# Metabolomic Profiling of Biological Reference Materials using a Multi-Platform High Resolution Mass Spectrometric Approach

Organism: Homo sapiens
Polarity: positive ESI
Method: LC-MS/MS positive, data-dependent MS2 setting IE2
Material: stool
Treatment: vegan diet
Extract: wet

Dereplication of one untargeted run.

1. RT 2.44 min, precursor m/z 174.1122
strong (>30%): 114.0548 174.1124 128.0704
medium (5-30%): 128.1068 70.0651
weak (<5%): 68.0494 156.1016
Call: The ion is C8H16NO3+. (p = 1.00).
Peak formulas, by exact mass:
- 68.0494 C4H6N+
- 70.0651 C4H8N+
- 114.0548 C5H8NO2+ (C3H8O lost)
- 128.0704 C6H10NO2+ (C2H6O lost)
- 128.1068 C7H14NO+ (CH2O2 lost)
- 174.1124 C8H16NO3+ precursor

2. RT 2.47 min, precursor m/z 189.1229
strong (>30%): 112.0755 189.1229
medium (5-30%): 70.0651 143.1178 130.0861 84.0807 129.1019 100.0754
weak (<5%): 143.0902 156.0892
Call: C8H17N2O3+; most likely C8H16N2O3 as [M+H]+. No structure assigned. (p = 0.92).
Structure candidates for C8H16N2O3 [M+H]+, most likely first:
- CC(=O)NCCCC(N)CC(=O)O: 30%
- N-alpha-acetyllysine, CC(=O)NC(CCCCN)C(=O)O: 11%
- not listed: 59%
Peak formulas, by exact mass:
- 70.0651 C4H8N+
- 84.0807 C5H10N+
- 100.0754 C5H10NO+ (C3H7NO2 lost)
- 112.0755 C6H10NO+ (C2H7NO2 lost)
- 129.1019 C6H13N2O+ (C2H4O2 lost)
- 130.0861 C6H12NO2+ (C2H5NO lost)
- 143.1178 C7H15N2O+ (CH2O2 lost)
- 189.1229 C8H17N2O3+ precursor

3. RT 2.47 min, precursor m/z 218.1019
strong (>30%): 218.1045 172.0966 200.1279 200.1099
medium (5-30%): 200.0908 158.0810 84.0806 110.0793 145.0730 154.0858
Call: The ion is C9H16NO5+. Class: Carboxylic acids and derivatives. (p = 1.00).
Structure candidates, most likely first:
- CC(C(=O)O)N1CC(O)C(O)C(O)C1CO as [M+H-H2O]+: 7%
- O=C(O)C1CCC(O)C2C(O)C(O)CN12 as [M+H]+: 6%
- not listed: 87%
Peak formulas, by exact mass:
- 84.0806 C5H10N+
- 154.0858 C8H12NO2+ (CH2O2 + H2O lost)
- 158.0810 C7H12NO3+ (C2H4O2 lost)
- 172.0966 C8H14NO3+ (CH2O2 lost)
- 200.0908 C9H14NO4+ (H2O lost)
- 218.1045 C9H16NO5+ precursor

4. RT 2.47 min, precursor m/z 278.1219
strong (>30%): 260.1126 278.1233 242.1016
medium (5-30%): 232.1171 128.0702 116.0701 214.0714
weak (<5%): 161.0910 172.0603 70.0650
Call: C11H20NO7+; most likely C11H19NO7 as [M+H]+. No structure assigned. Class: Carboxylic acids and derivatives. (p = 0.98).
Structure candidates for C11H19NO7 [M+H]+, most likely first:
- N-(1-Deoxy-1-fructosyl)proline, O=C(O)C1CCCN1CC1(O)OC(CO)C(O)C1O: 27%
- O=C(O)C1CCCN1CC1(O)OCC(O)C(O)C1O: 16%
- O=C(OCC1OC(O)C(O)C(O)C1O)C1CCCN1: 4%
- O=CC(O)C(O)C(O)C(O)CN1CCCC1C(=O)O (in silico): 4%
- not listed: 49%
Peak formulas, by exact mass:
- 116.0701 C5H10NO2+
- 128.0702 C6H10NO2+
- 172.0603 C7H10NO4+
- 214.0714 C9H12NO5+ (C2H8O2 lost)
- 232.1171 C10H18NO5+ (CH2O2 lost)
- 242.1016 C11H16NO5+ (2 H2O lost)
- 260.1126 C11H18NO6+ (H2O lost)
- 278.1233 C11H20NO7+ precursor

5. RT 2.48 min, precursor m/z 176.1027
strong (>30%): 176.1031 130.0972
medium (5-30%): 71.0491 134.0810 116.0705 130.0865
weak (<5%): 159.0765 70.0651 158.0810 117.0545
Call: C6H14N3O3+; most likely C6H13N3O3 as [M+H]+. No structure assigned. (p = 0.94).
Structure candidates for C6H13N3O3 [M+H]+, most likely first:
- 5-Guanidino-2-hydroxypentanoic acid, N=C(N)NCCCC(O)C(=O)O: 19%
- not listed: 81%
Peak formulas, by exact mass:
- 70.0651 C4H8N+
- 71.0491 C4H7O+
- 116.0705 C5H10NO2+ (CH4N2O lost)
- 117.0545 C5H9O3+ (CH5N3 lost)
- 130.0972 C5H12N3O+ (CH2O2 lost)
- 134.0810 C5H12NO3+ (CH2N2 lost)
- 159.0765 C6H11N2O3+ (NH3 lost)
- 176.1031 C6H14N3O3+ precursor

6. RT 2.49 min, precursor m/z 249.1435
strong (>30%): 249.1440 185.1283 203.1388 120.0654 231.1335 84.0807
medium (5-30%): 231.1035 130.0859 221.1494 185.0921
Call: C10H21N2O5+; most likely C10H20N2O5 as [M+H]+. No structure assigned. (p = 0.95).
Peak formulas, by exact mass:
- 84.0807 C5H10N+
- 120.0654 C4H10NO3+
- 130.0859 C6H12NO2+
- 185.0921 C8H13N2O3+ (C2H8O2 lost)
- 185.1283 C9H17N2O2+ (CH2O2 + H2O lost)
- 203.1388 C9H19N2O3+ (CH2O2 lost)
- 221.1494 C9H21N2O4+ (CO lost)
- 231.1335 C10H19N2O4+ (H2O lost)
- 249.1440 C10H21N2O5+ precursor

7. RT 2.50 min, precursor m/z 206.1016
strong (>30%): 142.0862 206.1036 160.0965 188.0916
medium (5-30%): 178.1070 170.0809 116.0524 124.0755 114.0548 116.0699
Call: C8H15NO5, [M+H]+: CC(O)CNC(CCC(=O)O)C(=O)O or an isomer (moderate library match).
Peak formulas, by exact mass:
- 124.0755 C7H10NO+ (CH6O4 lost)
- 142.0862 C7H12NO2+ (CH2O2 + H2O lost)
- 160.0965 C7H14NO3+ (CH2O2 lost)
- 170.0809 C8H12NO3+ (2 H2O lost)
- 188.0916 C8H14NO4+ (H2O lost)
- 206.1036 C8H16NO5+ precursor

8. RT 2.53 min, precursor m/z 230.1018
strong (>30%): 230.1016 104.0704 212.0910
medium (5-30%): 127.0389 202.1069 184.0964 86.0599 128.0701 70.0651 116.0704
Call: The ion is C10H16NO5+. (p = 0.99).
Peak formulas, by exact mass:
- 70.0651 C4H8N+
- 86.0599 C4H8NO+
- 104.0704 C4H10NO2+
- 116.0704 C5H10NO2+
- 127.0389 C6H7O3+
- 128.0701 C6H10NO2+
- 184.0964 C9H14NO3+ (CH2O2 lost)
- 202.1069 C9H16NO4+ (CO lost)
- 212.0910 C10H14NO4+ (H2O lost)
- 230.1016 C10H16NO5+ precursor

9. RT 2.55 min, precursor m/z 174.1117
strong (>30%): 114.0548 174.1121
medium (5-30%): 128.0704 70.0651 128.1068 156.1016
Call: C8H16NO3+; most likely C8H15NO3 as [M+H]+. No structure assigned. (p = 0.84).
Peak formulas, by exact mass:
- 70.0651 C4H8N+
- 114.0548 C5H8NO2+ (C3H8O lost)
- 128.0704 C6H10NO2+ (C2H6O lost)
- 128.1068 C7H14NO+ (CH2O2 lost)
- 156.1016 C8H14NO2+ (H2O lost)
- 174.1121 C8H16NO3+ precursor

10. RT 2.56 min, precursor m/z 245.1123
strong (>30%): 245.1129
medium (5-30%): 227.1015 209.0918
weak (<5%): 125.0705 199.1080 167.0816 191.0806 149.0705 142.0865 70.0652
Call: Ion formula probably C10H17N2O5+. (p = 0.71).
Peak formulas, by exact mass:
- 70.0652 C4H8N+
- 125.0705 C6H9N2O+
- 142.0865 C7H12NO2+
- 149.0705 C8H9N2O+ (C2H8O4 lost)
- 167.0816 C8H11N2O2+ (C2H6O3 lost)
- 191.0806 C10H11N2O2+ (3 H2O lost)
- 199.1080 C9H15N2O3+ (CH2O2 lost)
- 209.0918 C10H13N2O3+ (2 H2O lost)
- 227.1015 C10H15N2O4+ (H2O lost)
- 245.1129 C10H17N2O5+ precursor

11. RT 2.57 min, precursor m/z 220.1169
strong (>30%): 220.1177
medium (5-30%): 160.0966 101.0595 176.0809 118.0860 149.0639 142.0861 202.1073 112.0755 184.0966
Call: C9H18NO5+; most likely C9H17NO5 as [M+H]+. No structure assigned. (p = 0.96).
Peak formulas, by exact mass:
- 101.0595 C5H9O2+
- 112.0755 C6H10NO+
- 118.0860 C5H12NO2+
- 142.0861 C7H12NO2+ (C2H6O3 lost)
- 160.0966 C7H14NO3+ (C2H4O2 lost)
- 184.0966 C9H14NO3+ (2 H2O lost)
- 202.1073 C9H16NO4+ (H2O lost)
- 220.1177 C9H18NO5+ precursor

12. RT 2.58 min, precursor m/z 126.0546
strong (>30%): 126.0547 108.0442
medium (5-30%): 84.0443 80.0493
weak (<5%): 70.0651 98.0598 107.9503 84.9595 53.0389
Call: The ion is C6H8NO2+. (p = 1.00).
Peak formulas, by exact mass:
- 70.0651 C4H8N+ (C2O2 lost)
- 80.0493 C5H6N+ (CH2O2 lost)
- 84.0443 C4H6NO+ (C2H2O lost)
- 98.0598 C5H8NO+ (CO lost)
- 108.0442 C6H6NO+ (H2O lost)
- 126.0547 C6H8NO2+ precursor

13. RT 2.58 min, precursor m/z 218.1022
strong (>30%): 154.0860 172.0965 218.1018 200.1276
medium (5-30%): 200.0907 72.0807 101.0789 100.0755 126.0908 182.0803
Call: C9H16NO5+; most likely C9H15NO5 as [M+H]+. No structure assigned. Class: Carboxylic acids and derivatives. (p = 0.98).
Peak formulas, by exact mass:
- 72.0807 C4H10N+
- 100.0755 C5H10NO+
- 126.0908 C7H12NO+ (C2H4O4 lost)
- 154.0860 C8H12NO2+ (CH2O2 + H2O lost)
- 172.0965 C8H14NO3+ (CH2O2 lost)
- 182.0803 C9H12NO3+ (2 H2O lost)
- 200.0907 C9H14NO4+ (H2O lost)
- 218.1018 C9H16NO5+ precursor

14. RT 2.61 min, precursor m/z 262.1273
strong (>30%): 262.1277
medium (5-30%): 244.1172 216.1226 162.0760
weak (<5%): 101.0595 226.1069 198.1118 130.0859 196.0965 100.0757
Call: The ion is C11H20NO6+. (p = 1.00).
Peak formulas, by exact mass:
- 100.0757 C5H10NO+
- 101.0595 C5H9O2+
- 130.0859 C6H12NO2+
- 162.0760 C6H12NO4+
- 196.0965 C10H14NO3+ (CH6O3 lost)
- 198.1118 C10H16NO3+ (CH2O2 + H2O lost)
- 216.1226 C10H18NO4+ (CH2O2 lost)
- 226.1069 C11H16NO4+ (2 H2O lost)
- 244.1172 C11H18NO5+ (H2O lost)
- 262.1277 C11H20NO6+ precursor

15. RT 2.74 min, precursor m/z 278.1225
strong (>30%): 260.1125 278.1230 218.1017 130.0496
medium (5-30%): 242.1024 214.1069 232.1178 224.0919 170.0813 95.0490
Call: C11H20NO7+; most likely C11H19NO7 as [M+H]+. No structure assigned. (p = 0.95).
Peak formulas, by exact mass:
- 95.0490 C6H7O+
- 130.0496 C5H8NO3+
- 170.0813 C8H12NO3+
- 214.1069 C10H16NO4+ (CH2O2 + H2O lost)
- 218.1017 C9H16NO5+ (C2H4O2 lost)
- 224.0919 C11H14NO4+ (3 H2O lost)
- 232.1178 C10H18NO5+ (CH2O2 lost)
- 242.1024 C11H16NO5+ (2 H2O lost)
- 260.1125 C11H18NO6+ (H2O lost)
- 278.1230 C11H20NO7+ precursor

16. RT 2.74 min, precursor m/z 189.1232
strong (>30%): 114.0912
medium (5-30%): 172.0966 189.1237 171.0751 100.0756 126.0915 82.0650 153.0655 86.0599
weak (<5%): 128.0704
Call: C8H17N2O3+; most likely C8H16N2O3 as [M+H]+. No structure assigned. (p = 0.95).
Peak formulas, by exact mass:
- 82.0650 C5H8N+
- 86.0599 C4H8NO+
- 100.0756 C5H10NO+ (C3H7NO2 lost)
- 114.0912 C6H12NO+ (C2H5NO2 lost)
- 126.0915 C7H12NO+ (CH5NO2 lost)
- 128.0704 C6H10NO2+ (C2H7NO lost)
- 172.0966 C8H14NO3+ (NH3 lost)
- 189.1237 C8H17N2O3+ precursor

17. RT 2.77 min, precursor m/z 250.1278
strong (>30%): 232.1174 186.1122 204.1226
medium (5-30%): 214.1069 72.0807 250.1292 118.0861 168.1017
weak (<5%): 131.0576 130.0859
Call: C10H20NO6+; most likely C10H19NO6 as [M+H]+. No structure assigned. (p = 0.98).
Structure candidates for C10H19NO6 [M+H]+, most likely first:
- CC(C)C(NCC1(O)OCC(O)C1O)C(=O)O (in silico): 14%
- CC(C)C(NCC(=O)C(O)C(O)CO)C(=O)O: 13%
- O=C(O)CCCCNCC1(O)OCC(O)C1O: 4%
- not listed: 69%
Peak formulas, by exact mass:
- 72.0807 C4H10N+
- 118.0861 C5H12NO2+
- 168.1017 C9H14NO2+ (CH6O4 lost)
- 186.1122 C9H16NO3+ (CH2O2 + H2O lost)
- 204.1226 C9H18NO4+ (CH2O2 lost)
- 214.1069 C10H16NO4+ (2 H2O lost)
- 232.1174 C10H18NO5+ (H2O lost)
- 250.1292 C10H20NO6+ precursor

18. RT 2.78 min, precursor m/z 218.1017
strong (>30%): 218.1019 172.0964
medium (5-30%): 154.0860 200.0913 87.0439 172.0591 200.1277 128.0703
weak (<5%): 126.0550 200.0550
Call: The ion is C9H16NO5+. Class: Carboxylic acids and derivatives. (p = 1.00).
Peak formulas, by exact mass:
- 87.0439 C4H7O2+
- 126.0550 C6H8NO2+ (C3H8O3 lost)
- 128.0703 C6H10NO2+ (C3H6O3 lost)
- 154.0860 C8H12NO2+ (CH2O2 + H2O lost)
- 172.0964 C8H14NO3+ (CH2O2 lost)
- 200.0913 C9H14NO4+ (H2O lost)
- 218.1019 C9H16NO5+ precursor

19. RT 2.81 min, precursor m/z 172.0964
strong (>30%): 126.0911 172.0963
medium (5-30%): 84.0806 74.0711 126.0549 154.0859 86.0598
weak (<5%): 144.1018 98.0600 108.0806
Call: The ion is C8H14NO3+. (p = 1.00).
Peak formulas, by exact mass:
- 84.0806 C5H10N+ (C3H4O3 lost)
- 86.0598 C4H8NO+ (C4H6O2 lost)
- 98.0600 C5H8NO+ (C3H6O2 lost)
- 108.0806 C7H10N+ (CH2O2 + H2O lost)
- 126.0549 C6H8NO2+ (C2H6O lost)
- 126.0911 C7H12NO+ (CH2O2 lost)
- 144.1018 C7H14NO2+ (CO lost)
- 154.0859 C8H12NO2+ (H2O lost)
- 172.0963 C8H14NO3+ precursor

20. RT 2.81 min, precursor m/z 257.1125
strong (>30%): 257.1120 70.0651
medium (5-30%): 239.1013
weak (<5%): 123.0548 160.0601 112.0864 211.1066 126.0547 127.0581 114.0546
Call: Ion formula probably C11H17N2O5+. Another ion of the same compound would help confirm this. (p = 0.85).
Peak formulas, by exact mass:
- 70.0651 C4H8N+
- 123.0548 C6H7N2O+
- 160.0601 C6H10NO4+ (C5H7NO lost)
- 211.1066 C10H15N2O3+ (CH2O2 lost)
- 239.1013 C11H15N2O4+ (H2O lost)
- 257.1120 C11H17N2O5+ precursor

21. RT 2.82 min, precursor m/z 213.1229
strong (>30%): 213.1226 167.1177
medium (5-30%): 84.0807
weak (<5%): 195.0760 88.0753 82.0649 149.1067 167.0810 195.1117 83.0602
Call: C10H17N2O3+; most likely C10H16N2O3 as [M+H]+. No structure assigned. Class: Carboxylic acids and derivatives. (p = 0.88).
Peak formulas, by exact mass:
- 82.0649 C5H8N+
- 83.0602 C4H7N2+
- 84.0807 C5H10N+
- 88.0753 C4H10NO+
- 149.1067 C9H13N2+ (CH2O2 + H2O lost)
- 167.0810 C8H11N2O2+ (C2H6O lost)
- 167.1177 C9H15N2O+ (CH2O2 lost)
- 195.1117 C10H15N2O2+ (H2O lost)
- 213.1226 C10H17N2O3+ precursor

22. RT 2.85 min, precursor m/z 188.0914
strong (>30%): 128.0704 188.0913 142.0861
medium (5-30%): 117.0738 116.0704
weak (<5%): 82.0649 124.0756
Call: C8H14NO4+; most likely C8H13NO4 as [M+H]+. No structure assigned. Class: Carboxylic acids and derivatives. (p = 0.91).
Structure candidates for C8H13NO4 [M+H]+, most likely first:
- 1-(2-carboxyethyl)pyrrolidine-2-carboxylic acid, O=C(O)CCN1CCCC1C(=O)O: 45%
- 6-(carboxymethyl)piperidine-2-carboxylic acid, O=C(O)CC1CCCC(C(=O)O)N1: 3%
- not listed: 52%
Peak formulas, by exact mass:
- 116.0704 C5H10NO2+ (C3H4O2 lost)
- 128.0704 C6H10NO2+ (C2H4O2 lost)
- 142.0861 C7H12NO2+ (CH2O2 lost)
- 188.0913 C8H14NO4+ precursor

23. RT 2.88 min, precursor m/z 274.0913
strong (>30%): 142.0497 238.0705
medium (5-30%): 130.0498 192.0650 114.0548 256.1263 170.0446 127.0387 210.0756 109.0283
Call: Ion formula probably C11H16NO7+. (p = 0.81).
Peak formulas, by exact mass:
- 109.0283 C6H5O2+
- 114.0548 C5H8NO2+
- 127.0387 C6H7O3+
- 130.0498 C5H8NO3+
- 142.0497 C6H8NO3+
- 170.0446 C7H8NO4+
- 192.0650 C10H10NO3+ (CH6O4 lost)
- 210.0756 C10H12NO4+ (CH2O2 + H2O lost)
- 238.0705 C11H12NO5+ (2 H2O lost)

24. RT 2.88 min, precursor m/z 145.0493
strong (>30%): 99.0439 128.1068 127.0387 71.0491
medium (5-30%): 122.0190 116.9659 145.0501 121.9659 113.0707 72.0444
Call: The ion is C6H9O4+. (p = 0.99).
Peak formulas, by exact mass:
- 71.0491 C4H7O+ (C2H2O3 lost)
- 99.0439 C5H7O2+ (CH2O2 lost)
- 127.0387 C6H7O3+ (H2O lost)
- 145.0501 C6H9O4+ precursor

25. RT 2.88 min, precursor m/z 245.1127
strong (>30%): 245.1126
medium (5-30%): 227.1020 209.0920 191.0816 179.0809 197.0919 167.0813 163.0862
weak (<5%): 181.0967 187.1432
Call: C10H17N2O5+; most likely C10H16N2O5 as [M+H]+. No structure assigned. (p = 0.96).
Structure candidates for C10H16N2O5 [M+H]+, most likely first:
- OCC(O)Cc1cnc(C(O)C(O)CO)cn1: 6%
- 1-[6-(3,3-dihydroxypropyl)pyrazin-2-yl]propane-1,2,3-triol, OCC(O)C(O)c1cncc(CCC(O)O)n1: 5%
- not listed: 89%
Peak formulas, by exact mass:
- 163.0862 C9H11N2O+ (CH6O4 lost)
- 167.0813 C8H11N2O2+ (C2H6O3 lost)
- 179.0809 C9H11N2O2+ (CH6O3 lost)
- 181.0967 C9H13N2O2+ (CH2O2 + H2O lost)
- 191.0816 C10H11N2O2+ (3 H2O lost)
- 197.0919 C9H13N2O3+ (CH4O2 lost)
- 209.0920 C10H13N2O3+ (2 H2O lost)
- 227.1020 C10H15N2O4+ (H2O lost)
- 245.1126 C10H17N2O5+ precursor

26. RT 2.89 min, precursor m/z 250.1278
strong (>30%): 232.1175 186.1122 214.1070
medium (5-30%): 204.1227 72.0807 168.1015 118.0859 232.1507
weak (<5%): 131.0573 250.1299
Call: C10H20NO6+; most likely C10H19NO6 as [M+H]+. No structure assigned. (p = 0.98).
Structure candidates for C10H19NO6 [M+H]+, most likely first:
- CC(C)C(NCC1(O)OCC(O)C1O)C(=O)O (in silico): 14%
- CC(C)C(NCC(=O)C(O)C(O)CO)C(=O)O: 13%
- O=C(O)CCCCNCC1(O)OCC(O)C1O: 4%
- not listed: 69%
Peak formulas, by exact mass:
- 72.0807 C4H10N+
- 118.0859 C5H12NO2+
- 168.1015 C9H14NO2+ (CH6O4 lost)
- 186.1122 C9H16NO3+ (CH2O2 + H2O lost)
- 204.1227 C9H18NO4+ (CH2O2 lost)
- 214.1070 C10H16NO4+ (2 H2O lost)
- 232.1175 C10H18NO5+ (H2O lost)
- 250.1299 C10H20NO6+ precursor

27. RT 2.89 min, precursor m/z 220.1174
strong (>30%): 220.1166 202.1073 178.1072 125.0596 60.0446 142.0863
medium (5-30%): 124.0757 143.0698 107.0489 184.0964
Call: C9H18NO5+; most likely C9H17NO5 as [M+H]+. No structure assigned. (p = 0.98).
Structure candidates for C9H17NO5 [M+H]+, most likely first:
- N-[2,3,4-trihydroxy-5-(hydroxymethyl)cyclohexyl]acetamide, CC(=O)NC1CC(CO)C(O)C(O)C1O: 31%
- CC(=O)NC1C(C)OC(CO)C(O)C1O: 6%
- not listed: 63%
Peak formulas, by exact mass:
- 60.0446 C2H6NO+
- 107.0489 C7H7O+
- 124.0757 C7H10NO+ (C2H8O4 lost)
- 125.0596 C7H9O2+ (C2H9NO3 lost)
- 142.0863 C7H12NO2+ (C2H6O3 lost)
- 143.0698 C7H11O3+ (C2H7NO2 lost)
- 178.1072 C7H16NO4+ (C2H2O lost)
- 184.0964 C9H14NO3+ (2 H2O lost)
- 202.1073 C9H16NO4+ (H2O lost)
- 220.1166 C9H18NO5+ precursor

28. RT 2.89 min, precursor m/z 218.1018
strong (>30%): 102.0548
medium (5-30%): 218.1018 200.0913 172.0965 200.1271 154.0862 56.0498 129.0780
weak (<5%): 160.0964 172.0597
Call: C9H16NO5+; most likely C9H15NO5 as [M+H]+. No structure assigned. (p = 0.90).
Peak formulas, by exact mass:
- 56.0498 C3H6N+
- 102.0548 C4H8NO2+
- 154.0862 C8H12NO2+ (CH2O2 + H2O lost)
- 160.0964 C7H14NO3+ (C2H2O2 lost)
- 172.0597 C7H10NO4+ (C2H6O lost)
- 172.0965 C8H14NO3+ (CH2O2 lost)
- 200.0913 C9H14NO4+ (H2O lost)
- 218.1018 C9H16NO5+ precursor

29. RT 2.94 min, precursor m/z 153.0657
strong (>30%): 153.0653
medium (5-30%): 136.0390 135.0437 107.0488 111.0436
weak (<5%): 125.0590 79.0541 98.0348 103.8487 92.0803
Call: C7H9N2O2+; most likely C7H8N2O2 as [M+H]+. No structure assigned. (p = 0.92).
Structure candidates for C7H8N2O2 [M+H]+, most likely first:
- N1-Methyl-4-pyridone-3-carboxamide, Cn1ccc(=O)c(C(N)=O)c1: 43%
- [amino(phenyl)methyl] nitrite, NC(ON=O)c1ccccc1: 13%
- not listed: 44%
Peak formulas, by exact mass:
- 79.0541 C6H7+ (CH2N2O2 lost)
- 111.0436 C6H7O2+ (CH2N2 lost)
- 136.0390 C7H6NO2+ (NH3 lost)
- 153.0653 C7H9N2O2+ precursor

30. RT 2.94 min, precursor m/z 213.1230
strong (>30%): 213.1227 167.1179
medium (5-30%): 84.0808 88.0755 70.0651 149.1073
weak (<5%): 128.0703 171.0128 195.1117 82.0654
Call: C10H17N2O3+; most likely C10H16N2O3 as [M+H]+. No structure assigned. (p = 0.90).
Structure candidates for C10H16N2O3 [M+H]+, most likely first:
- Pro-Pro, O=C(O)C1CCCN1C(=O)C1CCCN1: 17%
- not listed: 83%
Peak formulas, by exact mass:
- 70.0651 C4H8N+
- 82.0654 C5H8N+
- 84.0808 C5H10N+
- 88.0755 C4H10NO+
- 128.0703 C6H10NO2+ (C4H7NO lost)
- 149.1073 C9H13N2+ (CH2O2 + H2O lost)
- 167.1179 C9H15N2O+ (CH2O2 lost)
- 195.1117 C10H15N2O2+ (H2O lost)
- 213.1227 C10H17N2O3+ precursor

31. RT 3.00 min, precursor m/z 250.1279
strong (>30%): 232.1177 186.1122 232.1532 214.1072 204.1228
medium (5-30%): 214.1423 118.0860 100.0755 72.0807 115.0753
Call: C10H20NO6+; most likely C10H19NO6 as [M+H]+. No structure assigned. (p = 0.95).
Structure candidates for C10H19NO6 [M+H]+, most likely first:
- CC(C)C(NCC1(O)OCC(O)C1O)C(=O)O (in silico): 14%
- CC(C)C(NCC(=O)C(O)C(O)CO)C(=O)O: 13%
- O=C(O)CCCCNCC1(O)OCC(O)C1O: 4%
- not listed: 69%
Peak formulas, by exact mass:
- 72.0807 C4H10N+
- 100.0755 C5H10NO+
- 115.0753 C6H11O2+
- 118.0860 C5H12NO2+
- 186.1122 C9H16NO3+ (CH2O2 + H2O lost)
- 204.1228 C9H18NO4+ (CH2O2 lost)
- 214.1072 C10H16NO4+ (2 H2O lost)
- 232.1177 C10H18NO5+ (H2O lost)

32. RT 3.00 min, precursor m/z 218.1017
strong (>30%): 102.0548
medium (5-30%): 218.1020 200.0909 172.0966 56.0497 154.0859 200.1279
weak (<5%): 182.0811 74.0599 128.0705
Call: C9H16NO5+; most likely C9H15NO5 as [M+H]+. No structure assigned. Class: Carboxylic acids and derivatives. (p = 0.92).
Peak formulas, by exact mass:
- 56.0497 C3H6N+
- 102.0548 C4H8NO2+
- 154.0859 C8H12NO2+ (CH2O2 + H2O lost)
- 172.0966 C8H14NO3+ (CH2O2 lost)
- 182.0811 C9H12NO3+ (2 H2O lost)
- 200.0909 C9H14NO4+ (H2O lost)
- 218.1020 C9H16NO5+ precursor

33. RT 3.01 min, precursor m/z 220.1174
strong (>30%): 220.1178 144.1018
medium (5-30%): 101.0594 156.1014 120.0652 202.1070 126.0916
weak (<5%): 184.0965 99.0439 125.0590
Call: C9H18NO5+; most likely C9H17NO5 as [M+H]+. No structure assigned. (p = 0.96).
Peak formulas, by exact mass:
- 99.0439 C5H7O2+
- 101.0594 C5H9O2+
- 120.0652 C4H10NO3+
- 125.0590 C7H9O2+ (C2H9NO3 lost)
- 126.0916 C7H12NO+ (C2H6O4 lost)
- 144.1018 C7H14NO2+ (C2H4O3 lost)
- 156.1014 C8H14NO2+ (CH2O2 + H2O lost)
- 184.0965 C9H14NO3+ (2 H2O lost)
- 202.1070 C9H16NO4+ (H2O lost)
- 220.1178 C9H18NO5+ precursor

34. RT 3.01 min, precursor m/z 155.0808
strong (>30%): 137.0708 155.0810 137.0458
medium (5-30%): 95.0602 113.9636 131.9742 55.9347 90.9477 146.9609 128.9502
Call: C7H11N2O2+; most likely C7H10N2O2 as [M+H]+. No structure assigned. (p = 0.98).
Peak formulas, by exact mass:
- 95.0602 C5H7N2+ (C2H4O2 lost)
- 137.0708 C7H9N2O+ (H2O lost)
- 155.0810 C7H11N2O2+ precursor

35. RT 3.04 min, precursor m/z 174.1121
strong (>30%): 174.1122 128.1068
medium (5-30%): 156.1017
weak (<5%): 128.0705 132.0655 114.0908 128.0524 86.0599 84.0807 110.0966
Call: C8H16NO3+; most likely C8H15NO3 as [M+H]+. No structure assigned. (p = 0.71).
Structure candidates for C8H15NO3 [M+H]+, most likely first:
- 3-methyl-2-(2-oxopropylamino)butanoic acid, CC(=O)CNC(C(=O)O)C(C)C: 13%
- N-acetyl-l-leucine, CC(=O)NC(CC(C)C)C(=O)O: 5%
- not listed: 82%
Peak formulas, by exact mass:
- 84.0807 C5H10N+ (C3H6O3 lost)
- 86.0599 C4H8NO+ (C4H8O2 lost)
- 110.0966 C7H12N+ (CH2O2 + H2O lost)
- 114.0908 C6H12NO+ (C2H4O2 lost)
- 128.0705 C6H10NO2+ (C2H6O lost)
- 128.1068 C7H14NO+ (CH2O2 lost)
- 132.0655 C5H10NO3+ (C3H6 lost)
- 156.1017 C8H14NO2+ (H2O lost)
- 174.1122 C8H16NO3+ precursor

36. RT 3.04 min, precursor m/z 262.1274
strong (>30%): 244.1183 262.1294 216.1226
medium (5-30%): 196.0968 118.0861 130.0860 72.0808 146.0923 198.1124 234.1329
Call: The ion is C11H20NO6+. Class: Carboxylic acids and derivatives. (p = 1.00).
Structure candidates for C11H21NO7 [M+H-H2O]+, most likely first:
- N-(1-Deoxy-1-fructosyl)valine, CC(C)C(NCC1(O)OC(CO)C(O)C1O)C(=O)O: 15%
- CC(C)C(NCC(=O)C(O)C(O)C(O)CO)C(=O)O: 10%
- N-(1-deoxy-fructopyranos-1-yl)-valine betaine, CC(C)C(NCC1(O)OCC(O)C(O)C1O)C(=O)O: 4%
- not listed: 71%
Peak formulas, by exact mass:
- 72.0808 C4H10N+
- 118.0861 C5H12NO2+
- 130.0860 C6H12NO2+
- 196.0968 C10H14NO3+ (CH6O3 lost)
- 198.1124 C10H16NO3+ (CH2O2 + H2O lost)
- 216.1226 C10H18NO4+ (CH2O2 lost)
- 234.1329 C10H20NO5+ (CO lost)
- 244.1183 C11H18NO5+ (H2O lost)
- 262.1294 C11H20NO6+ precursor

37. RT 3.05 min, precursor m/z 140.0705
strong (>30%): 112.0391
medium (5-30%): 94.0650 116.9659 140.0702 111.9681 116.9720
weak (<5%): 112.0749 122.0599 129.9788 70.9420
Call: The ion is C7H10NO2+. (p = 0.96).
Peak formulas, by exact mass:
- 94.0650 C6H8N+ (CH2O2 lost)
- 112.0391 C5H6NO2+ (C2H4 lost)
- 140.0702 C7H10NO2+ precursor

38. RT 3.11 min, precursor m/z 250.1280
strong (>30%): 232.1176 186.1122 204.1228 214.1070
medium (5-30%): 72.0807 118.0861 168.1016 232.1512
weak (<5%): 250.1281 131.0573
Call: C10H20NO6+; most likely C10H19NO6 as [M+H]+. No structure assigned. (p = 0.98).
Structure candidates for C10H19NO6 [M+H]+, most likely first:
- CC(C)C(NCC1(O)OCC(O)C1O)C(=O)O (in silico): 14%
- CC(C)C(NCC(=O)C(O)C(O)CO)C(=O)O: 13%
- O=C(O)CCCCNCC1(O)OCC(O)C1O: 4%
- not listed: 69%
Peak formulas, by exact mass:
- 72.0807 C4H10N+
- 118.0861 C5H12NO2+
- 168.1016 C9H14NO2+ (CH6O4 lost)
- 186.1122 C9H16NO3+ (CH2O2 + H2O lost)
- 204.1228 C9H18NO4+ (CH2O2 lost)
- 214.1070 C10H16NO4+ (2 H2O lost)
- 232.1176 C10H18NO5+ (H2O lost)
- 250.1281 C10H20NO6+ precursor
